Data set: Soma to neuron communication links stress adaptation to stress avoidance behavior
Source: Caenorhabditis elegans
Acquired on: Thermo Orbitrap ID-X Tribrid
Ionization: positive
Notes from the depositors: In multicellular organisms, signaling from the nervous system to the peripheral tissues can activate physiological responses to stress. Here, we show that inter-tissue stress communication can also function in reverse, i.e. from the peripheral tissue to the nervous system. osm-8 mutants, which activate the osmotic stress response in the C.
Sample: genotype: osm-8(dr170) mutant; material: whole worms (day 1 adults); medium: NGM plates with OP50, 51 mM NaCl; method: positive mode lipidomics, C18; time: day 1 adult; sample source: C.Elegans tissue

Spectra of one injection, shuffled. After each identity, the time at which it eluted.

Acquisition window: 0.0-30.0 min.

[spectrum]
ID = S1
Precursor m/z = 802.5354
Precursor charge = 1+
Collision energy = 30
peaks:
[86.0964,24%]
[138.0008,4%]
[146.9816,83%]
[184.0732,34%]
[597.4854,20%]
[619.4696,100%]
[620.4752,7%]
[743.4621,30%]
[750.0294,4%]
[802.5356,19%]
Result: C44H78NNaO8P+; most likely C44H78NO8P as [M+Na]+. No structure assigned. Class: Glycerophospholipids. Eluted at 8.7 min.
Annotated peaks: 802.5356 C44H78NNaO8P+ precursor; 743.4621 C41H69NaO8P+; 146.9816 C2H5NaO4P+; 86.0964 C5H12N+

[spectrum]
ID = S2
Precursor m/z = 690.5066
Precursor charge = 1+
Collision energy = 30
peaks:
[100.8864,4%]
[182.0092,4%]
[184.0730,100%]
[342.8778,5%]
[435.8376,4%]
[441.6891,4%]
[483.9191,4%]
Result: [M+H]+ of PC 29:1, C37H72NO8P (rule-based lipid annotation). Only the total of carbons and double bonds is known. Eluted at 7.9 min.
Annotated peaks: 184.0730 C5H15NO4P+

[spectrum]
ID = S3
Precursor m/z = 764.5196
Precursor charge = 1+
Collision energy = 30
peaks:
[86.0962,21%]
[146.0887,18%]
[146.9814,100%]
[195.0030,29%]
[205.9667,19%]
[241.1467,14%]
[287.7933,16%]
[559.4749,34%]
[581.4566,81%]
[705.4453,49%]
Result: C41H76NNaO8P+; most likely C41H76NO8P as [M+Na]+. No structure assigned. Class: Glycerophospholipids. Eluted at 8.3 min.
Annotated peaks: 705.4453 C38H67NaO8P+; 581.4566 C38H61O4+; 559.4749 C39H61NO+•; 195.0030 C3H9NaO6P+; 146.9814 C2H5NaO4P+; 86.0962 C5H12N+

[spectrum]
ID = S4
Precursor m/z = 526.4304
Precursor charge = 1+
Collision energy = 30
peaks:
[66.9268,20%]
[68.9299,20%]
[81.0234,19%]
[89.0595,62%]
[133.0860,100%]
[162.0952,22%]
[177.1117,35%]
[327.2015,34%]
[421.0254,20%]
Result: C27H60NO8+; most likely C27H56O8 as [M+NH4]+. No structure assigned. Class: Organooxygen compounds. Eluted at 8.6 min.
Annotated peaks: 327.2015 C14H31O8+
Candidates for C27H56O8 [M+NH4]+, with the chance of each: CCCCCCCCCCCCCOCCOCCOCCOCCOCCOCCOCCO, p=0.19; CCCCCCCCCCCC(C)OCCOCCOCCOCCOCCOCCOCCO (in silico), p=0.10; something else, p=0.71

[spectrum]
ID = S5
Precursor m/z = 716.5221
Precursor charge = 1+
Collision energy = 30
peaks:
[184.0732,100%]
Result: C39H75NO8P+; most likely C39H74NO8P as [M+H]+. No structure assigned. Class: Glycerophospholipids. Eluted at 8.1 min.
Annotated peaks: 184.0732 C5H15NO4P+

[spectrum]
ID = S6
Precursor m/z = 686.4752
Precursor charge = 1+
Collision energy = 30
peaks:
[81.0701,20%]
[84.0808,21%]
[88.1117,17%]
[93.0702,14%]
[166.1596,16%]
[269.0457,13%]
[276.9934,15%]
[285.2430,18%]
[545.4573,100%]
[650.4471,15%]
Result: phosphatidylethanolamine; PE 32:3; C37H68NO8P; [M+H]+. Eluted at 8.5 min.
Annotated peaks: 166.1596 C11H20N+; 93.0702 C7H9+; 88.1117 C5H14N+; 84.0808 C5H10N+; 81.0701 C6H9+

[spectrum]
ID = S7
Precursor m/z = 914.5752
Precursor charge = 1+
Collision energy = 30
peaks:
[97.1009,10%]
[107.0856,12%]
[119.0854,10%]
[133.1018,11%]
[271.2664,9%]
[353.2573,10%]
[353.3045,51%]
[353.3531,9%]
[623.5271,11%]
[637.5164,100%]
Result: phosphatidylinositol; PI 39:6; C48H81O13P; [M+NH4]+. Eluted at 8.6 min.
Annotated peaks: 623.5271 C41H69NO3+•; 353.3045 C22H41O3+; 133.1018 C10H13+; 119.0854 C9H11+; 107.0856 C8H11+; 97.1009 C7H13+

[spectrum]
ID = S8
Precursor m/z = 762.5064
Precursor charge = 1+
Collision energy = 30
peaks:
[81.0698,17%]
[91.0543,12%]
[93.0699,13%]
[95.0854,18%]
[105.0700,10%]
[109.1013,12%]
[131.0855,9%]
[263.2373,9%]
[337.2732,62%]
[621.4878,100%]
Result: Fragments are those of a phosphatidylethanolamine. Mass fits PE 38:7, C43H72NO8P, as [M+H]+. Eluted at 8.6 min.
Annotated peaks: 621.4878 C41H65O4+; 337.2732 C21H37O3+; 263.2373 C18H31O+; 131.0855 C10H11+; 109.1013 C8H13+; 105.0700 C8H9+; 95.0854 C7H11+; 93.0699 C7H9+; 91.0543 C7H7+; 81.0698 C6H9+

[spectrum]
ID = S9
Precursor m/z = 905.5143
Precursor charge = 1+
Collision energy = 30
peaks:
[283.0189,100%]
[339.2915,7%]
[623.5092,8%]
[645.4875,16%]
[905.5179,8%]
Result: Lipid PI 38:6 (C47H79O13P, [M+Na]+); chains and positions are not fixed. Eluted at 7.4 min.
Annotated peaks: 905.5179 C47H79NaO13P+ precursor; 645.4875 C43H65O4+; 623.5092 C34H71O9+; 283.0189 C6H13NaO9P+

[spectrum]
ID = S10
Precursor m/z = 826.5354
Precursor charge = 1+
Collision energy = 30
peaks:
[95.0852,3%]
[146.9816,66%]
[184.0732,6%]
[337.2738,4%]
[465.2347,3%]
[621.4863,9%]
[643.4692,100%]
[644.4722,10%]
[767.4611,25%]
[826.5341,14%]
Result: C46H78NNaO8P+; most likely C46H78NO8P as [M+Na]+. No structure assigned. Class: Glycerophospholipids. Eluted at 8.0 min.
Annotated peaks: 826.5341 C46H78NNaO8P+ precursor; 767.4611 C43H69NaO8P+; 621.4863 C41H65O4+; 337.2738 C21H37O3+; 146.9816 C2H5NaO4P+

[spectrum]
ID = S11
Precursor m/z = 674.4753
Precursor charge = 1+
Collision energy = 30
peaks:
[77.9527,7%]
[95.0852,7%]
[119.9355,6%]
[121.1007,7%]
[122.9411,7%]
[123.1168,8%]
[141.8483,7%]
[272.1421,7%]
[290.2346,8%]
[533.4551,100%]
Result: Lipid: PE 31:2 (C36H68NO8P, [M+H]+). Eluted at 8.6 min.
Annotated peaks: 533.4551 C34H61O4+; 272.1421 C20H18N+; 123.1168 C9H15+; 121.1007 C9H13+; 95.0852 C7H11+

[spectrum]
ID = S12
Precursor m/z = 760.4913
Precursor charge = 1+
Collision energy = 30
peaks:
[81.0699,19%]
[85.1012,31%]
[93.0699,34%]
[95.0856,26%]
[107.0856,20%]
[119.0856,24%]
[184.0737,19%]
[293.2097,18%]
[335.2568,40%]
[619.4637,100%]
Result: The ion is C43H71NO8P+. Class: Glycerophospholipids. Eluted at 7.5 min.
Annotated peaks: 335.2568 C21H35O3+; 293.2097 C18H29O3+; 184.0737 C5H15NO4P+; 119.0856 C9H11+; 107.0856 C8H11+; 95.0856 C7H11+; 93.0699 C7H9+; 85.1012 C6H13+; 81.0699 C6H9+

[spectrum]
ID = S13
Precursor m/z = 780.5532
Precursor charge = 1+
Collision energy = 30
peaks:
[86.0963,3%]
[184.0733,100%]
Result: C44H79NO8P+; most likely C44H78NO8P as [M+H]+. No structure assigned. Class: Glycerophospholipids. Eluted at 8.6 min.
Annotated peaks: 184.0733 C5H15NO4P+

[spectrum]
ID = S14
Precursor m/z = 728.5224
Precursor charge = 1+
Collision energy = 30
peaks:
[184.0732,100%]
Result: Lipid PC 32:3 (C40H74NO8P, [M+H]+); chains and positions are not fixed. Eluted at 7.7 min.
Annotated peaks: 184.0732 C5H15NO4P+

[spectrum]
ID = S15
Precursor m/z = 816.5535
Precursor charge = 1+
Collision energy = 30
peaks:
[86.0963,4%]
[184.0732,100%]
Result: Best ion formula, uncertain: C47H79NO8P+. Eluted at 7.6 min.
Annotated peaks: 184.0732 C5H15NO4P+

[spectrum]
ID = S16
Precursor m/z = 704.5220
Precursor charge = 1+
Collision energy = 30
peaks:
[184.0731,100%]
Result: C38H75NO8P+; most likely C38H74NO8P as [M+H]+. No structure assigned. Class: Glycerophospholipids. Eluted at 8.5 min.
Annotated peaks: 184.0731 C5H15NO4P+

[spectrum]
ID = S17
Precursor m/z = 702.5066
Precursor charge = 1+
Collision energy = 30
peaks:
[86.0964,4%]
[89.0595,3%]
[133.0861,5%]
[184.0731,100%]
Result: Lipid: PC 30:2 (C38H72NO8P, [M+H]+). Sum composition; the individual chains are not resolved. Eluted at 7.5 min.
Annotated peaks: 184.0731 C5H15NO4P+

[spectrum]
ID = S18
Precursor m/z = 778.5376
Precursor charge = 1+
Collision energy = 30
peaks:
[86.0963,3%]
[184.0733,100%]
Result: C44H77NO8P+; most likely C44H76NO8P as [M+H]+. No structure assigned. Class: Glycerophospholipids. Eluted at 7.7 min.
Annotated peaks: 184.0733 C5H15NO4P+

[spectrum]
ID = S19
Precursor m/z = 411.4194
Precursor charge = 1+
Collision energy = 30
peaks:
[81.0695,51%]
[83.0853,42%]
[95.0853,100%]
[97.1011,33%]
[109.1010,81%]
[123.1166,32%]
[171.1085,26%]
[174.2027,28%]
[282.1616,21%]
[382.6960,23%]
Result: C27H55O2+; most likely C27H54O2 as [M+H]+. No structure assigned. Eluted at 8.5 min.
Annotated peaks: 123.1166 C9H15+; 109.1010 C8H13+; 97.1011 C7H13+; 95.0853 C7H11+; 83.0853 C6H11+; 81.0695 C6H9+

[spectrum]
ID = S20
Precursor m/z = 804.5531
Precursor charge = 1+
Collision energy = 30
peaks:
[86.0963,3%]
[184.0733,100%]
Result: Lipid PC 38:7 (C46H78NO8P, [M+H]+); chains and positions are not fixed. Eluted at 8.0 min.
Annotated peaks: 184.0733 C5H15NO4P+

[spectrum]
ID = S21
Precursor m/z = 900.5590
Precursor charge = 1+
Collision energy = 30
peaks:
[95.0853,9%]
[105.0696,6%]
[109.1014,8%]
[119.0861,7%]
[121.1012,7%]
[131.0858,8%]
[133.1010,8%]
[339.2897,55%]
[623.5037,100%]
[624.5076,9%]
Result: phosphatidylinositol; PI 38:6; C47H79O13P; [M+NH4]+. Eluted at 7.4 min.
Annotated peaks: 623.5037 C41H67O4+; 339.2897 C21H39O3+; 133.1010 C10H13+; 131.0858 C10H11+; 121.1012 C9H13+; 119.0861 C9H11+; 109.1014 C8H13+; 105.0696 C8H9+; 95.0853 C7H11+

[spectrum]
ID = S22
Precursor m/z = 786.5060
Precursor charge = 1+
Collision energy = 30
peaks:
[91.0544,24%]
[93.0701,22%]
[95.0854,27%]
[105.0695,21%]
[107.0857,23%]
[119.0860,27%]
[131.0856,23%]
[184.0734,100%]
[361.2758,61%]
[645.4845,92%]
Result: The ion is C45H73NO8P+. Class: Glycerophospholipids. Eluted at 7.8 min.
Annotated peaks: 361.2758 C26H35N+•; 184.0734 C5H15NO4P+; 131.0856 C10H11+; 119.0860 C9H11+; 107.0857 C8H11+; 105.0695 C8H9+; 95.0854 C7H11+; 93.0701 C7H9+; 91.0544 C7H7+

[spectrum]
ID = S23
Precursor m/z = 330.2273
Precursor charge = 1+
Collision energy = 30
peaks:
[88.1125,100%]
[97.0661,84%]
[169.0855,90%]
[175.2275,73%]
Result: The ion is C17H32NO5+. Eluted at 7.9 min.
Annotated peaks: 169.0855 C9H13O3+; 88.1125 C5H14N+

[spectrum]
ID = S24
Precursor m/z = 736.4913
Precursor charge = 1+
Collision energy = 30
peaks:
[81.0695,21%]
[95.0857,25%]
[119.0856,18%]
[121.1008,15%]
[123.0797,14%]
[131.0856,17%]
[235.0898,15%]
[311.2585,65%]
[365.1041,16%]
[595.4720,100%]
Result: phosphatidylethanolamine; PE 36:6; C41H70NO8P; [M+H]+. Eluted at 8.2 min.
Annotated peaks: 595.4720 C39H63O4+; 311.2585 C19H35O3+; 131.0856 C10H11+; 123.0797 C8H11O+; 121.1008 C9H13+; 119.0856 C9H11+; 95.0857 C7H11+; 81.0695 C6H9+

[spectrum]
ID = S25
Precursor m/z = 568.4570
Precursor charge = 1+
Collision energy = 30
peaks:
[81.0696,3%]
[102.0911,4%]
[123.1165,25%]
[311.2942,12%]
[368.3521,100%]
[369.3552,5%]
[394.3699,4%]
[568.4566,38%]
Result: Best ion formula, uncertain: C33H62NO6+. Eluted at 8.5 min.
Annotated peaks: 568.4566 C33H62NO6+ precursor; 368.3521 C23H46NO2+; 311.2942 C20H39O2+; 123.1165 C9H15+; 102.0911 C5H12NO+

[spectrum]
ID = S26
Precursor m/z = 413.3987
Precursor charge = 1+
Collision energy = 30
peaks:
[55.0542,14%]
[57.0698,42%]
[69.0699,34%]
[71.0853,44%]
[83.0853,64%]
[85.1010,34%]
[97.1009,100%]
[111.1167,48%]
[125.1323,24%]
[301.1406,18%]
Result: C26H53O3+; most likely C26H52O3 as [M+H]+. No structure assigned. Eluted at 8.2 min.
Annotated peaks: 125.1323 C9H17+; 111.1167 C8H15+; 97.1009 C7H13+; 85.1010 C6H13+; 83.0853 C6H11+; 71.0853 C5H11+; 69.0699 C5H9+; 57.0698 C4H9+; 55.0542 C4H7+

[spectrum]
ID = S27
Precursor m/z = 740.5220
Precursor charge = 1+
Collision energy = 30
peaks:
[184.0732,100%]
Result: Best ion formula, uncertain: C41H75NO8P+. Eluted at 7.5 min.
Annotated peaks: 184.0732 C5H15NO4P+

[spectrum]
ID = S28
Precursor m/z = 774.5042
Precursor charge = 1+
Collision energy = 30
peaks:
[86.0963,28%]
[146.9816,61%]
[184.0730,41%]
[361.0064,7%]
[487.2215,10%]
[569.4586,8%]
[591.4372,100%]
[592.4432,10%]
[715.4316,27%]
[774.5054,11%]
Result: C42H74NNaO8P+; most likely C42H74NO8P as [M+Na]+. No structure assigned. Class: Glycerophospholipids. Eluted at 7.5 min.
Annotated peaks: 774.5054 C42H74NNaO8P+ precursor; 715.4316 C39H65NaO8P+; 487.2215 C25H37NaO6P+; 146.9816 C2H5NaO4P+; 86.0963 C5H12N+

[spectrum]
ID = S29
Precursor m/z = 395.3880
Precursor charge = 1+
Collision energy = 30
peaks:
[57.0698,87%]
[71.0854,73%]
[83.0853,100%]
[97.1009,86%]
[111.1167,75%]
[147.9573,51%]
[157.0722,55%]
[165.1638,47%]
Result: The ion is C26H51O2+. Eluted at 8.3 min.
Annotated peaks: 165.1638 C12H21+; 111.1167 C8H15+; 97.1009 C7H13+; 83.0853 C6H11+; 71.0854 C5H11+; 57.0698 C4H9+

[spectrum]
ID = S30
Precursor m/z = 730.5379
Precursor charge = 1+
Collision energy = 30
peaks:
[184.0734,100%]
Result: The ion is C40H77NO8P+. Class: Glycerophospholipids. Eluted at 8.7 min.
Annotated peaks: 184.0734 C5H15NO4P+

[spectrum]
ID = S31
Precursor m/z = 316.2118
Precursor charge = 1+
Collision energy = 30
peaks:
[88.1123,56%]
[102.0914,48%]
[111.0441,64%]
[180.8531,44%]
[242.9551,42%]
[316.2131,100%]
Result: The ion is C16H30NO5+. Eluted at 8.5 min.
Annotated peaks: 316.2131 C16H30NO5+ precursor; 111.0441 C6H7O2+; 102.0914 C5H12NO+; 88.1123 C5H14N+

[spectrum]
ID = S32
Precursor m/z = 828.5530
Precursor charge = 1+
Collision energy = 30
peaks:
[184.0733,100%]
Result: C48H79NO8P+; most likely C48H78NO8P as [M+H]+. No structure assigned. Class: Glycerophospholipids. Eluted at 7.7 min.
Annotated peaks: 184.0733 C5H15NO4P+

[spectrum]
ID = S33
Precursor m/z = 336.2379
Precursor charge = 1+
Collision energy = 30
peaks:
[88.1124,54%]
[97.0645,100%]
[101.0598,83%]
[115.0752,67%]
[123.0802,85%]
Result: The ion is C16H34NO6+. Eluted at 7.8 min.
Annotated peaks: 123.0802 C8H11O+; 115.0752 C6H11O2+; 101.0598 C5H9O2+; 97.0645 C6H9O+

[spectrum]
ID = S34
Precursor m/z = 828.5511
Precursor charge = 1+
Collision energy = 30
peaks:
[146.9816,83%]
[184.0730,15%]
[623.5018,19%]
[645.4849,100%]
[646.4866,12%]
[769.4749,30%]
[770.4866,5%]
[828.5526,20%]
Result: C46H80NNaO8P+; most likely C46H80NO8P as [M+Na]+. No structure assigned. Class: Glycerophospholipids. Eluted at 8.8 min.
Annotated peaks: 828.5526 C46H80NNaO8P+ precursor; 769.4749 C43H71NaO8P+; 623.5018 C41H67O4+; 146.9816 C2H5NaO4P+

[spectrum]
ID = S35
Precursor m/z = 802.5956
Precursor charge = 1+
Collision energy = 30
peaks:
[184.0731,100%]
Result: Lipid PC 36:2;O (C44H84NO9P, [M+H]+); chains and positions are not fixed. Eluted at 8.1 min.
Annotated peaks: 184.0731 C5H15NO4P+

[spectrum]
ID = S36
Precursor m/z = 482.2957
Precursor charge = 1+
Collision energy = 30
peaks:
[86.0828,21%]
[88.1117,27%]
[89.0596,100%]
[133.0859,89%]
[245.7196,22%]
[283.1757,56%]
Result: The ion is C22H44NO10+. Eluted at 7.5 min.
Annotated peaks: 133.0859 C6H13O3+; 89.0596 C4H9O2+; 88.1117 C5H14N+

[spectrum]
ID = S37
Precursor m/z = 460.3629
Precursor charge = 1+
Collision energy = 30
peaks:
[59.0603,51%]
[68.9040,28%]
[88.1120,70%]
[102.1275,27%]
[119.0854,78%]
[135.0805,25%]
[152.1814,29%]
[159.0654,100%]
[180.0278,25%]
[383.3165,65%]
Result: The ion is C25H50NO6+. Class: Glycerolipids. Eluted at 7.6 min.
Annotated peaks: 159.0654 C7H11O4+; 135.0805 C9H11O+; 119.0854 C9H11+

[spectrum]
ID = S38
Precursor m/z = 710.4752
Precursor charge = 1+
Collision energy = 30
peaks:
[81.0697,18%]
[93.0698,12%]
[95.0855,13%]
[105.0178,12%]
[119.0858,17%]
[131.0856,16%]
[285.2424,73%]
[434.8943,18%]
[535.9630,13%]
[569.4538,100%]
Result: PE 34:5, C39H68NO8P, [M+H]+; phosphatidylethanolamine by its class-specific fragments. Sum composition; the individual chains are not resolved. Eluted at 7.9 min.
Annotated peaks: 285.2424 C17H33O3+; 131.0856 C10H11+; 119.0858 C9H11+; 105.0178 C3H5O4+; 95.0855 C7H11+; 93.0698 C7H9+; 81.0697 C6H9+
